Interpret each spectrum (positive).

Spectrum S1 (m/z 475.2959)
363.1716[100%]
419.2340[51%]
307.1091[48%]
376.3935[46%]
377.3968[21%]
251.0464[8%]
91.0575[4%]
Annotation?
C28H44O4P+; most likely C28H43O4P as [M+H]+. No structure assigned. Eluted at 3359 s.
Chance of each structure for C28H43O4P [M+H]+: bis(2,4-ditert-butylphenyl) hydrogen phosphate, CC(C)(C)c1ccc(OP(=O)(O)Oc2ccc(C(C)(C)C)cc2C(C)(C)C)c(C(C)(C)C)c1: 31% | bis(2,6-ditert-butylphenyl) hydrogen phosphate, CC(C)(C)c1cccc(C(C)(C)C)c1OP(=O)(O)Oc1c(C(C)(C)C)cccc1C(C)(C)C: 5% | bis(3,5-ditert-butylphenyl) hydrogen phosphate, CC(C)(C)c1cc(OP(=O)(O)Oc2cc(C(C)(C)C)cc(C(C)(C)C)c2)cc(C(C)(C)C)c1: 5% | bis(3,5-ditert-butyl-4-hydroxyphenyl)phosphinic acid, CC(C)(C)c1cc(P(=O)(O)c2cc(C(C)(C)C)c(O)c(C(C)(C)C)c2)cc(C(C)(C)C)c1O: 3% | something else: 56%
Peak assignments: 419.2340 = C24H36O4P+ (loss of C4H8) | 363.1716 = C20H28O4P+ | 307.1091 = C16H20O4P+ | 251.0464 = C12H12O4P+

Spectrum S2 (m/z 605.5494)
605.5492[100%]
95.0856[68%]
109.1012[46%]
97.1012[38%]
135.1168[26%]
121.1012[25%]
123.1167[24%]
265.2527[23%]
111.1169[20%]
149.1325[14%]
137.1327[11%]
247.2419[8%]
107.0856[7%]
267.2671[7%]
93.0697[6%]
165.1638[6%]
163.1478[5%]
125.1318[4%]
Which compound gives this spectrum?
C39H73O4+; most likely C39H74O5 as [M+H-H2O]+. No structure assigned. Class: Glycerolipids. Eluted at 3372 s.
Peak assignments: 605.5492 = C39H73O4+ (precursor) | 267.2671 = C18H35O+ | 265.2527 = C18H33O+ | 247.2419 = C18H31+ | 165.1638 = C12H21+ | 163.1478 = C12H19+ | 149.1325 = C11H17+ | 137.1327 = C10H17+ | 135.1168 = C10H15+ | 125.1318 = C9H17+ | 123.1167 = C9H15+ | 121.1012 = C9H13+ | 111.1169 = C8H15+ | 109.1012 = C8H13+ | 107.0856 = C8H11+ | 97.1012 = C7H13+ | 95.0856 = C7H11+ | 93.0697 = C7H9+

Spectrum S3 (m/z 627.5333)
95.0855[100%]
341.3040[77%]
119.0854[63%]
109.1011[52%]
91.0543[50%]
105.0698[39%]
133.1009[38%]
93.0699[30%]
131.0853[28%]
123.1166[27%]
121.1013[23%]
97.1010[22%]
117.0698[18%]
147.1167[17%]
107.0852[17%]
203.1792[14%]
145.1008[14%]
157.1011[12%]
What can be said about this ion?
C41H71O4+; most likely C41H72O5 as [M+H-H2O]+. No structure assigned. Class: Glycerolipids. Eluted at 3375 s.
Peak assignments: 341.3040 = C21H41O3+ | 203.1792 = C15H23+ | 157.1011 = C12H13+ | 147.1167 = C11H15+ | 145.1008 = C11H13+ | 133.1009 = C10H13+ | 131.0853 = C10H11+ | 123.1166 = C9H15+ | 121.1013 = C9H13+ | 119.0854 = C9H11+ | 117.0698 = C9H9+ | 109.1011 = C8H13+ | 107.0852 = C8H11+ | 105.0698 = C8H9+ | 97.1010 = C7H13+ | 95.0855 = C7H11+ | 93.0699 = C7H9+ | 91.0543 = C7H7+

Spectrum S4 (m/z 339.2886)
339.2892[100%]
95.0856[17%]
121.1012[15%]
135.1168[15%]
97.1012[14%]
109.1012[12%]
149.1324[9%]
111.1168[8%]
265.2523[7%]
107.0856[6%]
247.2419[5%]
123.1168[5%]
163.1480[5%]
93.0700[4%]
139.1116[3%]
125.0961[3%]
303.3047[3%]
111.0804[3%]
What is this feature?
Ion formula C21H39O3+; adduct and structure open. May be an in-source fragment. Eluted at 3376 s.
Peak assignments: 339.2892 = C21H39O3+ (precursor) | 265.2523 = C18H33O+ (loss of C3H6O2) | 247.2419 = C18H31+ (loss of C3H8O3) | 163.1480 = C12H19+ | 149.1324 = C11H17+ | 139.1116 = C9H15O+ | 135.1168 = C10H15+ | 125.0961 = C8H13O+ | 123.1168 = C9H15+ | 121.1012 = C9H13+ | 111.1168 = C8H15+ | 111.0804 = C7H11O+ | 109.1012 = C8H13+ | 107.0856 = C8H11+ | 97.1012 = C7H13+ | 95.0856 = C7H11+ | 93.0700 = C7H9+

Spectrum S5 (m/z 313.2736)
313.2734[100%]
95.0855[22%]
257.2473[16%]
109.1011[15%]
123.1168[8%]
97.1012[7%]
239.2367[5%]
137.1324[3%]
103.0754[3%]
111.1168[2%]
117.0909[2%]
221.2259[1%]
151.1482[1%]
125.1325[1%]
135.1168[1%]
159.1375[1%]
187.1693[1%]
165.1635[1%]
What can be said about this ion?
Ion formula C19H37O3+; adduct and structure open. Class: Glycerolipids. Eluted at 3395 s.
Peak assignments: 313.2734 = C19H37O3+ (precursor) | 257.2473 = C16H33O2+ (loss of C3H4O) | 239.2367 = C16H31O+ (loss of C3H6O2) | 221.2259 = C16H29+ (loss of C3H8O3) | 151.1482 = C11H19+ | 137.1324 = C10H17+ | 135.1168 = C10H15+ | 125.1325 = C9H17+ | 123.1168 = C9H15+ | 117.0909 = C6H13O2+ | 111.1168 = C8H15+ | 109.1011 = C8H13+ | 103.0754 = C5H11O2+ | 97.1012 = C7H13+ | 95.0855 = C7H11+

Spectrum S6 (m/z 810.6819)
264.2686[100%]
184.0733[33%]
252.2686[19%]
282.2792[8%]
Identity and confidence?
Fragments are those of a hexosylceramide. Mass fits HexCer 18:1;O2/24:1, C48H91NO8, as [M+H]+. Eluted at 3409 s.
Peak assignments: 282.2792 = C18H36NO+ | 264.2686 = C18H34N+ | 252.2686 = C17H34N+

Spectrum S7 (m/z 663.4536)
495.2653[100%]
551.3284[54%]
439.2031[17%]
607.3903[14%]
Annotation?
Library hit: Tris(2,4-di-tert-butylphenyl)phosphate; C42H63O4P; [M+H]+; CC(C)(C)c1ccc(OP(=O)(Oc2ccc(C(C)(C)C)cc2C(C)(C)C)Oc2ccc(C(C)(C)C)cc2C(C)(C)C)c(C(C)(C)C)c1. Class: Organic acids and derivatives / Organic phosphoric acids and derivatives. Eluted at 3418 s.
Peak assignments: 607.3903 = C38H56O4P+ (loss of C4H8) | 551.3284 = C34H48O4P+ | 495.2653 = C30H40O4P+ | 439.2031 = C26H32O4P+

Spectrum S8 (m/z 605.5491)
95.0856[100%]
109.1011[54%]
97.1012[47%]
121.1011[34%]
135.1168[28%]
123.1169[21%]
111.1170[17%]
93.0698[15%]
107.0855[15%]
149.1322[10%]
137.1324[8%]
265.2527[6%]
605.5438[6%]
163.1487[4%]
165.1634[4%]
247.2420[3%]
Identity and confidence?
C39H73O4+; most likely C39H74O5 as [M+H-H2O]+. No structure assigned. Class: Glycerolipids. Eluted at 3433 s.
Peak assignments: 605.5438 = C39H73O4+ (precursor) | 265.2527 = C18H33O+ | 165.1634 = C12H21+ | 163.1487 = C12H19+ | 149.1322 = C11H17+ | 137.1324 = C10H17+ | 135.1168 = C10H15+ | 123.1169 = C9H15+ | 121.1011 = C9H13+ | 111.1170 = C8H15+ | 109.1011 = C8H13+ | 107.0855 = C8H11+ | 97.1012 = C7H13+ | 95.0856 = C7H11+ | 93.0698 = C7H9+

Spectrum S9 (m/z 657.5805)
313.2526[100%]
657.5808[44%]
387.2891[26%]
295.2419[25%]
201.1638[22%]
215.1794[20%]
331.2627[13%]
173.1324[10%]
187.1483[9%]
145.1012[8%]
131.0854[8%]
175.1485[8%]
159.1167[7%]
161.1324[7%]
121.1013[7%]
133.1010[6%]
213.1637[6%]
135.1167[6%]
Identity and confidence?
Ion formula C43H77O4+; adduct and structure open. Class: Glycerolipids. Eluted at 3434 s.
Peak assignments: 657.5808 = C43H77O4+ (precursor) | 387.2891 = C25H39O3+ | 331.2627 = C22H35O2+ | 313.2526 = C22H33O+ | 295.2419 = C22H31+ | 215.1794 = C16H23+ | 213.1637 = C16H21+ | 201.1638 = C15H21+ | 187.1483 = C14H19+ | 175.1485 = C13H19+ | 173.1324 = C13H17+ | 161.1324 = C12H17+ | 159.1167 = C12H15+ | 145.1012 = C11H13+ | 135.1167 = C10H15+ | 133.1010 = C10H13+ | 131.0854 = C10H11+ | 121.1013 = C9H13+

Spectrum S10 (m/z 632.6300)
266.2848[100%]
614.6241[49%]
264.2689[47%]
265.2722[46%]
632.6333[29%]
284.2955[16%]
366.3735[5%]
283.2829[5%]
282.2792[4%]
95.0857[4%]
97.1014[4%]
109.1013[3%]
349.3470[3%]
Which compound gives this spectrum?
Level 3: Cer 18:1;O2/24:0 | C42H83NO3 | [M+H-H2O]+. Eluted at 3435 s.
Peak assignments: 632.6333 = C42H82NO2+ (precursor) | 614.6241 = C42H80NO+ (loss of H2O) | 366.3735 = C24H48NO+ | 284.2955 = C18H38NO+ | 282.2792 = C18H36NO+ | 266.2848 = C18H36N+ | 264.2689 = C18H34N+ | 97.1014 = C7H13+ | 95.0857 = C7H11+

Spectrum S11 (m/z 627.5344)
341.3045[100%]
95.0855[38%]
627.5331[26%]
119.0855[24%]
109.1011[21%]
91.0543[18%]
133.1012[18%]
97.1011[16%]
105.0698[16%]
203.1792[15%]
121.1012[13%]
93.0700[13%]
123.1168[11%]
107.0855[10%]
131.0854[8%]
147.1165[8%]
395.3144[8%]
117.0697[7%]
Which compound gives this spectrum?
C41H71O4+; most likely C41H72O5 as [M+H-H2O]+. No structure assigned. Class: Glycerolipids. Eluted at 3438 s.
Peak assignments: 627.5331 = C41H71O4+ (precursor) | 395.3144 = C24H43O4+ | 341.3045 = C21H41O3+ | 203.1792 = C15H23+ | 147.1165 = C11H15+ | 133.1012 = C10H13+ | 131.0854 = C10H11+ | 123.1168 = C9H15+ | 121.1012 = C9H13+ | 119.0855 = C9H11+ | 117.0697 = C9H9+ | 109.1011 = C8H13+ | 107.0855 = C8H11+ | 105.0698 = C8H9+ | 97.1011 = C7H13+ | 95.0855 = C7H11+ | 93.0700 = C7H9+ | 91.0543 = C7H7+

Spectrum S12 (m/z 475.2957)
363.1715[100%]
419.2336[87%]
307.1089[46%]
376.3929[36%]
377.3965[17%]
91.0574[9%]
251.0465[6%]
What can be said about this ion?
C28H44O4P+; most likely C28H43O4P as [M+H]+. No structure assigned. Class: Organic phosphoric acids and derivatives. Eluted at 3481 s.
Chance of each structure for C28H43O4P [M+H]+: bis(2,4-ditert-butylphenyl) hydrogen phosphate, CC(C)(C)c1ccc(OP(=O)(O)Oc2ccc(C(C)(C)C)cc2C(C)(C)C)c(C(C)(C)C)c1: 34% | something else: 66%
Peak assignments: 419.2336 = C24H36O4P+ (loss of C4H8) | 363.1715 = C20H28O4P+ | 307.1089 = C16H20O4P+ | 251.0465 = C12H12O4P+

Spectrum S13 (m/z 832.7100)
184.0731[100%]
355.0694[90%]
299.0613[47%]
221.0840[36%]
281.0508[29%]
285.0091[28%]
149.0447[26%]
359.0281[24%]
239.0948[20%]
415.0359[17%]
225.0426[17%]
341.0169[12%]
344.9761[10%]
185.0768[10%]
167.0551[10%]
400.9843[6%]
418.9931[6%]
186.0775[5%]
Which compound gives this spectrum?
[M+H]+ of PC O-40:0, C48H98NO7P (rule-based lipid annotation). Eluted at 3492 s.
Peak assignments: 184.0731 = C5H15NO4P+

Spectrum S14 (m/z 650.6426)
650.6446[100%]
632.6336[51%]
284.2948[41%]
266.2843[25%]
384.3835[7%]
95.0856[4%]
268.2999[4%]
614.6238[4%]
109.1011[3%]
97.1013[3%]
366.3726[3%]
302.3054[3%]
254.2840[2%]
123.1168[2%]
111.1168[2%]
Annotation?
Ion formula C42H84NO3+; adduct and structure open. Class: Sphingolipids. Eluted at 3495 s.
Peak assignments: 650.6446 = C42H84NO3+ (precursor) | 632.6336 = C42H82NO2+ (loss of H2O) | 614.6238 = C42H80NO+ (loss of 2 H2O) | 384.3835 = C24H50NO2+ | 366.3726 = C24H48NO+ | 302.3054 = C18H40NO2+ | 284.2948 = C18H38NO+ | 268.2999 = C18H38N+ | 266.2843 = C18H36N+ | 254.2840 = C17H36N+ | 109.1011 = C8H13+ | 97.1013 = C7H13+ | 95.0856 = C7H11+

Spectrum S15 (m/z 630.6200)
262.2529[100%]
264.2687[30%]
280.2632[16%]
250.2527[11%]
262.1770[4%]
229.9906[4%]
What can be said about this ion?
Lipid: Cer 42:2;O2 (C42H81NO3, [M+H-H2O]+). Eluted at 3504 s.
Peak assignments: 280.2632 = C18H34NO+ | 264.2687 = C18H34N+ | 262.2529 = C18H32N+ | 250.2527 = C17H32N+

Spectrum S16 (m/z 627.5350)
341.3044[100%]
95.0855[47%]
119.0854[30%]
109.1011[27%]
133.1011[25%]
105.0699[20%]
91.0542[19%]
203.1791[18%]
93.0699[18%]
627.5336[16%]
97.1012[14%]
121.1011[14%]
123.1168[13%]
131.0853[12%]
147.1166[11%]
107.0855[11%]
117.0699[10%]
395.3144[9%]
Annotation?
C41H71O4+; most likely C41H72O5 as [M+H-H2O]+. No structure assigned. Class: Glycerolipids. Eluted at 3517 s.
Peak assignments: 627.5336 = C41H71O4+ (precursor) | 395.3144 = C24H43O4+ | 341.3044 = C21H41O3+ | 203.1791 = C15H23+ | 147.1166 = C11H15+ | 133.1011 = C10H13+ | 131.0853 = C10H11+ | 123.1168 = C9H15+ | 121.1011 = C9H13+ | 119.0854 = C9H11+ | 117.0699 = C9H9+ | 109.1011 = C8H13+ | 107.0855 = C8H11+ | 105.0699 = C8H9+ | 97.1012 = C7H13+ | 95.0855 = C7H11+ | 93.0699 = C7H9+ | 91.0542 = C7H7+

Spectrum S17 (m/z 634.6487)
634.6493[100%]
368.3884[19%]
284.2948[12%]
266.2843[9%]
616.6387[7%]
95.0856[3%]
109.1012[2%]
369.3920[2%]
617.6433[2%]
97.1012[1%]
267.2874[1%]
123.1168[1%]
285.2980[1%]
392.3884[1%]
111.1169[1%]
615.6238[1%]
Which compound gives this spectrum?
[M+H-H2O]+ of Cer 42:0;O2, C42H85NO3. Eluted at 3552 s.
Peak assignments: 634.6493 = C42H84NO2+ (precursor) | 616.6387 = C42H82NO+ (loss of H2O) | 392.3884 = C26H50NO+ | 368.3884 = C24H50NO+ | 284.2948 = C18H38NO+ | 266.2843 = C18H36N+ | 123.1168 = C9H15+ | 109.1012 = C8H13+ | 97.1012 = C7H13+ | 95.0856 = C7H11+

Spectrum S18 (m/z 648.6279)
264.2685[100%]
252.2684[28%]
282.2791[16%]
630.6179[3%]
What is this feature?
Fragments are those of a ceramide. Mass fits Cer 18:1;O2/24:1, C42H81NO3, as [M+H]+. Double-bond positions are not determined. Eluted at 3556 s.
Peak assignments: 282.2791 = C18H36NO+ | 264.2685 = C18H34N+ | 252.2684 = C17H34N+

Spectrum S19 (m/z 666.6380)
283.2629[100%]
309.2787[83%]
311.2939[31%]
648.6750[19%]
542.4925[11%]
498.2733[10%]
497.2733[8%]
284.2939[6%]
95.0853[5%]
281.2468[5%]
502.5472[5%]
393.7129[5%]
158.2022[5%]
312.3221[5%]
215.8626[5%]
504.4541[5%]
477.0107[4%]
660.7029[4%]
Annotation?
Ion formula C42H84NO4+; adduct and structure open. Eluted at 3558 s.
Peak assignments: 311.2939 = C20H39O2+ | 309.2787 = C20H37O2+ | 284.2939 = C18H38NO+ | 283.2629 = C18H35O2+ | 281.2468 = C18H33O2+ | 95.0853 = C7H11+

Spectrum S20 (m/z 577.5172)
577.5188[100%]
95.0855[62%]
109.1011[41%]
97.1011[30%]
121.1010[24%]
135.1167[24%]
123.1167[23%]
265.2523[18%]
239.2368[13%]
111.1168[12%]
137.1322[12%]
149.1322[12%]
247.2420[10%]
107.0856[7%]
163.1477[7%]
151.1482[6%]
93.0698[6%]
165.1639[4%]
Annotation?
Ion formula C37H69O4+; adduct and structure open. Class: Glycerolipids. Eluted at 3564 s.
Peak assignments: 577.5188 = C37H69O4+ (precursor) | 265.2523 = C18H33O+ | 247.2420 = C18H31+ | 239.2368 = C16H31O+ | 165.1639 = C12H21+ | 163.1477 = C12H19+ | 151.1482 = C11H19+ | 149.1322 = C11H17+ | 137.1322 = C10H17+ | 135.1167 = C10H15+ | 123.1167 = C9H15+ | 121.1010 = C9H13+ | 111.1168 = C8H15+ | 109.1011 = C8H13+ | 107.0856 = C8H11+ | 97.1011 = C7H13+ | 95.0855 = C7H11+ | 93.0698 = C7H9+

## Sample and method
Organism: Homo sapiens
Acquired on: LTQ Orbitrap Velos
Preparation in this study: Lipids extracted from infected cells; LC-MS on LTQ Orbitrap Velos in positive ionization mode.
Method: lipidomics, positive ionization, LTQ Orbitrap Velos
Treatment: icSARS-CoV delta ORF6 mutant infection
Material: cells
Time: 48 h post-infection
Dose: MOI 5
Strain: 2B4
Dataset: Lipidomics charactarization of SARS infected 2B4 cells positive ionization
